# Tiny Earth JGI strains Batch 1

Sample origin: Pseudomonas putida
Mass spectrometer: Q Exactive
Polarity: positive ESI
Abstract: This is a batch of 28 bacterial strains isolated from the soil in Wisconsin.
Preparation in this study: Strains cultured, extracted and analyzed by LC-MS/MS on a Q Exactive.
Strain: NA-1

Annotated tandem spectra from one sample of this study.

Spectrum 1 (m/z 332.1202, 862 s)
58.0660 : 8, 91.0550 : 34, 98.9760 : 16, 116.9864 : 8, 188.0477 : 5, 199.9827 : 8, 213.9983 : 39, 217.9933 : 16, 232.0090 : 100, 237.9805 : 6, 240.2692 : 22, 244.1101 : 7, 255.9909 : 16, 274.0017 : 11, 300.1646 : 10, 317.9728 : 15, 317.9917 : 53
Unassigned.

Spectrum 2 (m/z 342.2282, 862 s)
56.0504 : 36 "C3H6N+", 69.0708 : 11 "C5H9+", 70.0660 : 4 "C4H8N+", 74.0609 : 60 "C3H8NO+", 81.0706 : 7 "C6H9+", 83.0862 : 7 "C6H11+", 93.0707 : 9 "C7H9+", 95.0863 : 13 "C7H11+", 98.0608 : 16 "C5H8NO+", 102.0556 : 100 "C4H8NO2+", 107.0862 : 10 "C8H11+", 120.0661 : 73 "C4H10NO3+", 121.1019 : 15 "C9H13+", 125.0603 : 6 "C7H9O2+", 144.0658 : 10 "C6H10NO3+", 163.1486 : 24 "C12H19+", 177.1645 : 14 "C13H21+", 181.1592 : 5 "C12H21O+", 205.1594 : 35 "C14H21O+", 223.1699 : 54 "C14H23O2+", 266.2120 : 5 "C16H28NO2+ (loss of C2H4O3)", 278.2121 : 7 "C17H28NO2+ (loss of CH2O2 + H2O)", 306.2068 : 14 "C18H28NO3+ (loss of 2 H2O)", 324.2177 : 38 "C18H30NO4+ (loss of H2O)"
Likely formula C18H31NO5 ([M+H]+, ion C18H32NO5+). Class: Carboxylic acids and derivatives.

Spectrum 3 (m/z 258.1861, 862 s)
69.0707 : 5 "C5H9+", 143.0733 : 13 "C10H9N+•", 144.0811 : 20 "C10H10N+", 146.0604 : 3 "C9H8NO+", 156.0812 : 30 "C11H10N+", 159.0683 : 2, 170.0969 : 7 "C12H12N+ (loss of C5H12O)", 202.0868 : 4, 212.1439 : 51 "C15H18N+ (loss of C2H6O)", 258.1858 : 100 "precursor"
The ion is C17H24NO+.
Chance of each structure for C17H23NO [M+H]+: 8-quinolin-2-yloctan-1-ol, OCCCCCCCCc1ccc2ccccc2n1, p=21%; something else, p=79%

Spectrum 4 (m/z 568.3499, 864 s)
87.0447 : 5 "C4H7O2+", 89.0605 : 92 "C4H9O2+", 105.0705 : 98 "C8H9+", 119.0497 : 5 "C8H7O+", 121.0654 : 100 "C8H9O+", 131.0860 : 9 "C10H11+", 133.0864 : 60 "C6H13O3+", 147.0807 : 13 "C10H11O+", 149.0968 : 9 "C10H13O+", 165.0915 : 17 "C10H13O2+", 177.1130 : 15 "C8H17O4+", 223.1121 : 4 "C16H15O+", 225.1278 : 8 "C16H17O+", 269.1545 : 22 "C18H21O2+", 447.2617 : 10 "C22H39O9+", 551.3251 : 4 "C30H47O9+ (loss of NH3)"
The ion is C30H50NO9+.

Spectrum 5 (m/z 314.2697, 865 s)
62.0610 : 5 "C2H8NO+", 74.0609 : 6 "C3H8NO+", 81.0707 : 6 "C6H9+", 95.0864 : 7 "C7H11+", 254.2485 : 100 "C16H32NO+ (loss of C2H4O2)", 296.2017 : 21, 314.2697 : 57 "precursor"
The ion is C18H36NO3+.

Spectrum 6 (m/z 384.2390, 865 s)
71.0865 : 6 "C5H11+", 81.0706 : 5 "C6H9+", 148.0765 : 10 "C9H10NO+", 155.1439 : 6 "C10H19O+", 166.0866 : 15 "C9H12NO2+", 176.0711 : 7 "C10H10NO2+", 194.0816 : 6 "C10H12NO3+", 212.0921 : 12 "C10H14NO4+", 284.2018 : 7 "C19H26NO+", 290.2124 : 16 "C18H28NO2+ (loss of C2H6O4)", 302.2123 : 31 "C19H28NO2+ (loss of CH6O4)", 308.2230 : 7 "C18H30NO3+ (loss of C2H4O3)", 320.2230 : 18 "C19H30NO3+ (loss of CH2O2 + H2O)", 348.2177 : 100 "C20H30NO4+ (loss of 2 H2O)", 366.2285 : 54 "C20H32NO5+ (loss of H2O)"
The ion is C20H34NO6+.

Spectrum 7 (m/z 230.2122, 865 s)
57.0708 : 14 "C4H9+", 58.0661 : 58 "C3H8N+", 62.0610 : 18 "C2H8NO+", 71.0864 : 5 "C5H11+", 72.0453 : 9 "C3H6NO+", 85.1020 : 5 "C6H13+", 146.0605 : 5, 184.2068 : 8 "C12H26N+ (loss of CH2O2)", 202.2172 : 100 "C12H28NO+ (loss of CO)", 212.2016 : 32 "C13H26NO+ (loss of H2O)", 212.2377 : 6, 230.2122 : 64 "precursor"
Likely formula C13H27NO2 ([M+H]+, ion C13H28NO2+).

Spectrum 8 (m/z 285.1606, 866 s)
55.0551 : 3 "C4H7+", 67.0551 : 4 "C5H7+", 81.0707 : 28 "C6H9+", 95.0862 : 2 "C7H11+", 123.1174 : 15 "C9H15+", 135.0558 : 12 "C7H7N2O+", 147.0557 : 9 "C8H7N2O+", 161.0714 : 9 "C9H9N2O+", 175.0588 : 2, 175.0872 : 13 "C10H11N2O+", 186.0795 : 2, 187.0872 : 11 "C11H11N2O+ (loss of C6H10O)", 200.0583 : 3 "C11H8N2O2+•", 257.1654 : 5 "C16H21N2O+ (loss of CO)", 285.1601 : 100 "precursor"
The ion is C17H21N2O2+.

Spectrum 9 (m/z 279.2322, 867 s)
57.0708 : 10 "C4H9+", 67.0551 : 35 "C5H7+", 69.0708 : 17 "C5H9+", 79.0550 : 18 "C6H7+", 81.0707 : 62 "C6H9+", 83.0863 : 16 "C6H11+", 91.0550 : 10 "C7H7+", 93.0706 : 65 "C7H9+", 95.0862 : 64 "C7H11+", 97.1019 : 10 "C7H13+", 105.0705 : 10 "C8H9+", 107.0862 : 44 "C8H11+", 109.1018 : 37 "C8H13+", 121.0653 : 21 "C8H9O+", 121.1018 : 32 "C9H13+", 123.1174 : 23 "C9H15+", 131.0860 : 12 "C10H11+", 135.0809 : 32 "C9H11O+", 135.1172 : 23 "C10H15+", 137.1329 : 12 "C10H17+", 139.0759 : 10 "C8H11O2+", 149.0966 : 18 "C10H13O+", 149.1329 : 10 "C11H17+", 153.0914 : 19 "C9H13O2+", 219.2113 : 27 "C16H27+ (loss of C2H4O2)", 243.2113 : 27 "C18H27+ (loss of 2 H2O)", 261.2219 : 27 "C18H29O+ (loss of H2O)", 279.2325 : 100 "precursor"
The ion is C18H31O2+. Class: Fatty Acyls.

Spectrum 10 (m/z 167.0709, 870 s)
95.0499 : 16 "C6H7O+ (loss of C3H4O2)", 98.9761 : 5, 102.9689 : 23, 107.0498 : 100 "C7H7O+ (loss of C2H4O2)", 107.0862 : 4, 120.9794 : 19, 121.0656 : 5 "C8H9O+ (loss of CH2O2)", 138.9898 : 5, 139.1235 : 7, 167.0707 : 19 "precursor"
Likely formula C9H10O3 ([M+H]+, ion C9H11O3+).
Chance of each structure for C9H10O3 [M+H]+: 3-(4-hydroxyphenyl)propionic acid, O=C(O)CCc1ccc(O)cc1, p=10%; methyl 4-hydroxyphenylacetate, COC(=O)Cc1ccc(O)cc1, p=4%; something else, p=86%

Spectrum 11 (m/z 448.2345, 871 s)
133.0653 : 100 "C9H9O+", 151.0759 : 7 "C9H11O2+", 279.1236 : 11 "C15H19O5+", 297.1342 : 10 "C15H21O6+"
Likely formula C24H30O7 ([M+NH4]+, ion C24H34NO7+).

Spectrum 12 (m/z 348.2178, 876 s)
69.0707 : 5 "C5H9+", 81.0707 : 5 "C6H9+", 135.1174 : 5 "C10H15+", 136.0760 : 5 "C8H10NO+", 148.0762 : 36 "C9H10NO+", 150.0917 : 6 "C9H12NO+", 160.0762 : 4 "C10H10NO+", 162.0918 : 4 "C10H12NO+", 176.0712 : 28 "C10H10NO2+", 194.0817 : 11 "C10H12NO3+", 222.0769 : 7 "C11H12NO4+", 274.2173 : 5 "C18H28NO+ (loss of C2H2O3)", 284.2019 : 16 "C19H26NO+ (loss of CH2O2 + H2O)", 290.2122 : 34 "C18H28NO2+ (loss of C2H2O2)", 302.2123 : 100 "C19H28NO2+ (loss of CH2O2)", 320.2229 : 22 "C19H30NO3+ (loss of CO)", 330.2064 : 5, 348.2178 : 88 "precursor"
The ion is C20H30NO4+.

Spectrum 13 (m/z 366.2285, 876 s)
148.0762 : 24 "C9H10NO+", 150.0915 : 7 "C9H12NO+", 166.0866 : 10 "C9H12NO2+", 176.0714 : 22 "C10H10NO2+", 194.0820 : 13 "C10H12NO3+", 222.0768 : 7 "C11H12NO4+", 284.2013 : 7 "C19H26NO+ (loss of CH6O4)", 290.2122 : 19 "C18H28NO2+ (loss of C2H4O3)", 302.2121 : 56 "C19H28NO2+ (loss of CH2O2 + H2O)", 320.2228 : 21 "C19H30NO3+ (loss of CH2O2)", 348.2179 : 100 "C20H30NO4+ (loss of H2O)", 366.2286 : 29 "precursor"
Likely formula C20H31NO5 ([M+H]+, ion C20H32NO5+).

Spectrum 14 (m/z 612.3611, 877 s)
55.0552 : 4 "C4H7+", 71.0500 : 32 "C4H7O+", 83.0499 : 10 "C5H7O+", 83.0862 : 9 "C6H11+", 85.0292 : 55 "C4H5O2+", 97.1020 : 28 "C7H13+", 111.0446 : 13 "C6H7O2+", 125.0967 : 71 "C8H13O+", 129.0551 : 29 "C6H9O3+", 143.1071 : 100 "C8H15O2+", 147.0655 : 7 "C6H11O4+", 161.1179 : 21 "C8H17O3+", 239.0921 : 8 "C12H15O5+", 285.2063 : 8 "C16H29O4+", 293.1234 : 7 "C12H21O8+", 303.2171 : 12 "C16H31O5+"
Likely formula C28H50O13 ([M+NH4]+, ion C28H54NO13+).
Chance of each structure for C28H50O13 [M+NH4]+: CCCCCC(CC(=O)O)OC(=O)CC(CCCCC)OC1OC(C)C(O)C(O)C1OC1OC(C)C(O)C(O)C1O (in silico), p=19%; something else, p=81%

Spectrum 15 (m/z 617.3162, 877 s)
169.0475 : 3 "C6H10NaO4+", 183.0998 : 15 "C8H16NaO3+", 315.1058 : 39 "C12H20NaO8+", 325.1993 : 56 "C16H30NaO5+", 333.1161 : 2 "C12H22NaO9+", 471.2579 : 22 "C22H40NaO9+", 475.2174 : 14 "C20H36NaO11+", 617.3161 : 100 "precursor"
The ion is C28H50NaO13+.

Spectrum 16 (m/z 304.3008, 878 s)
58.0660 : 14 "C3H8N+", 69.0707 : 2 "C5H9+", 91.0550 : 42 "C7H7+", 98.9763 : 2, 104.0533 : 7, 116.9868 : 2, 133.0322 : 6, 150.0587 : 11, 212.2380 : 23 "C14H30N+ (loss of C7H8)", 272.1655 : 8, 286.1808 : 39, 304.3006 : 100 "precursor"
The ion is C21H38N+. Class: Benzene and substituted derivatives.

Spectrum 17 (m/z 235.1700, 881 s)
50.0749 : 1, 57.0709 : 13 "C4H9+", 65.9920 : 1, 73.8765 : 1, 98.9759 : 2, 110.0720 : 2, 115.0873 : 1, 135.0807 : 3 "C9H11O+", 149.0960 : 1 "C10H13O+ (loss of C5H10O)", 175.1123 : 2 "C12H15O+ (loss of C3H8O)", 179.1073 : 19 "C11H15O2+ (loss of C4H8)", 235.1699 : 100 "precursor"
Likely formula C15H22O2 ([M+H]+, ion C15H23O2+).
Chance of each structure for C15H22O2 [M+H]+: 3,5-Ditert-butyl-4-hydroxybenzaldehyde, CC(C)(C)c1cc(C=O)cc(C(C)(C)C)c1O, p=35%; something else, p=65%

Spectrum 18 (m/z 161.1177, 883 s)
55.0188 : 8 "C3H3O+", 55.0552 : 90 "C4H7+", 67.0551 : 10 "C5H7+ (loss of C3H10O3)", 69.0344 : 9 "C4H5O+ (loss of C4H12O2)", 69.0708 : 12 "C5H9+ (loss of C3H8O3)", 79.0551 : 10 "C6H7+ (loss of C2H10O3)", 81.0707 : 16 "C6H9+ (loss of C2H8O3)", 83.0863 : 64 "C6H11+ (loss of C2H6O3)", 97.1019 : 100 "C7H13+ (loss of CH2O2 + H2O)", 105.0705 : 4, 107.0862 : 15 "C8H11+ (loss of 3 H2O)", 125.0967 : 36 "C8H13O+ (loss of 2 H2O)", 133.1017 : 5
Likely formula C8H16O3 ([M+H]+, ion C8H17O3+).
Chance of each structure for C8H16O3 [M+H]+: 8-Hydroxyoctanoic acid, O=C(O)CCCCCCCO, p=17%; 7-Hydroxyoctanoic acid, CC(O)CCCCCC(=O)O, p=6%; 3-Hydroxyoctanoic acid, CCCCCC(O)CC(=O)O, p=5%; something else, p=72%

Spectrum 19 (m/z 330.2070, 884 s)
55.0552 : 3 "C4H7+", 69.0707 : 3 "C5H9+", 159.0683 : 5 "C10H9NO+•", 176.0712 : 4 "C10H10NO2+", 184.0763 : 10 "C12H10NO+", 185.0842 : 6 "C12H11NO+•", 188.0711 : 5 "C11H10NO2+", 196.0762 : 2, 198.0919 : 2 "C13H12NO+", 204.0662 : 9 "C11H10NO3+", 312.1966 : 50 "C20H26NO2+ (loss of H2O)", 315.9761 : 5, 330.2072 : 100 "precursor"
The ion is C20H28NO3+.

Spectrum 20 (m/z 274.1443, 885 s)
55.0188 : 4 "C3H3O+", 55.0551 : 6 "C4H7+", 57.0708 : 3 "C4H9+", 69.0708 : 10 "C5H9+", 71.0866 : 2 "C5H11+", 83.0862 : 5 "C6H11+", 88.0765 : 4 "C4H10NO+", 146.0603 : 15 "C9H8NO+", 153.1278 : 24 "C10H17O+", 158.0605 : 4 "C10H8NO+", 159.0682 : 9 "C10H9NO+•", 162.0552 : 9 "C9H8NO2+", 172.0761 : 5 "C11H10NO+", 174.0555 : 9 "C10H8NO2+", 175.0633 : 26 "C10H9NO2+•", 186.0554 : 6 "C11H8NO2+ (loss of C5H12O)", 186.0918 : 10 "C12H12NO+ (loss of C4H8O2)", 188.0710 : 6 "C11H10NO2+ (loss of C5H10O)", 190.0501 : 8 "C10H8NO3+ (loss of C6H12)", 199.0638 : 2, 200.0712 : 19 "C12H10NO2+ (loss of C4H10O)", 201.0790 : 8 "C12H11NO2+•", 214.0862 : 7 "C13H12NO2+ (loss of C3H8O)", 215.0949 : 2, 228.1024 : 18 "C14H14NO2+ (loss of C2H6O)", 256.1338 : 4 "C16H18NO2+ (loss of H2O)", 257.1418 : 15 "C16H19NO2+•", 274.1446 : 100 "precursor"
Likely formula C16H19NO3 ([M+H]+, ion C16H20NO3+). Class: Quinolines and derivatives.
